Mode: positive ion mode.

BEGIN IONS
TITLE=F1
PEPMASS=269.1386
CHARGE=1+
93.0700 44 C7H9+ loss of C7H12O5
109.0650 32 C7H9O+ loss of C7H12O4
111.0442 42 C6H7O2+ loss of C8H14O3
121.0649 54 C8H9O+ loss of C6H12O4
145.1015 34 C11H13+ loss of C3H8O5
149.0963 34 C10H13O+ loss of C4H8O4
151.0757 35 C9H11O2+ loss of C5H10O3
159.0808 40 C11H11O+ loss of C3H10O4
173.0964 61 C12H13O+ loss of C2H8O4
173.1328 35 C13H17+ loss of CH4O5
177.0913 60 C11H13O2+ loss of C3H8O3
191.1070 71 C12H15O2+ loss of C2H6O3
201.0914 45 C13H13O2+ loss of CH8O3
209.1172 38 C12H17O3+ loss of C2H4O2
219.1021 65 C13H15O3+ loss of CH6O2
237.0766 33
237.1123 100 C13H17O4+ loss of CH4O
251.1646 36
END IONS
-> Ion C14H21O5+, likely [M+H]+ of C14H20O5; structure open. It comes off at 6.7 min.

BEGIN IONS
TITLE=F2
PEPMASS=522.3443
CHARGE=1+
81.0701 9 C6H9+
93.0699 11 C7H9+
95.0492 10 C6H7O+
107.0859 10 C8H11+
109.0652 8 C7H9O+
110.0967 51 C7H12N+
121.0652 9 C8H9O+
121.1015 8 C9H13+
123.0808 9 C8H11O+
133.1015 8 C10H13+
135.0807 5 C9H11O+
151.0759 5 C9H11O2+
167.0711 9 C9H11O3+
447.3484 11 C28H47O4+ loss of CHNO3
448.3466 9
486.3204 13
504.3338 34 C29H46NO6+ loss of H2O
522.3436 100 precursor
END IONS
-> The ion is C29H48NO7+. It comes off at 6.7 min.

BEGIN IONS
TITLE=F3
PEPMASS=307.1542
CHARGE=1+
83.0494 28 C5H7O+
109.0650 24 C7H9O+ loss of C10H14O4
145.1014 28 C11H13+ loss of C6H10O5
151.0757 54 C9H11O2+ loss of C8H12O3
159.1172 23 C12H15+ loss of C5H8O5
163.0756 24 C10H11O2+ loss of C7H12O3
173.0966 25 C12H13O+ loss of C5H10O4
187.1121 30 C13H15O+ loss of C4H8O4
189.1278 25 C13H17O+ loss of C4H6O4
191.0706 100 C11H11O3+ loss of C6H12O2
201.1277 25 C14H17O+ loss of C3H6O4
207.1383 24 C13H19O2+ loss of C4H4O3
229.1228 56 C15H17O2+ loss of C2H6O3
247.1329 80 C15H19O3+ loss of C2H4O2
271.1696 28
289.1439 32 C17H21O4+ loss of H2O
289.1801 34
307.1539 74 precursor
END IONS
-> The ion is C17H23O5+. It comes off at 6.7 min.

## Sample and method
Source given for the study: environmental samples
Acquired on: Q Exactive
Extract: solid-phase extraction (PPL)
Setting: coral reef, Moorea
Material: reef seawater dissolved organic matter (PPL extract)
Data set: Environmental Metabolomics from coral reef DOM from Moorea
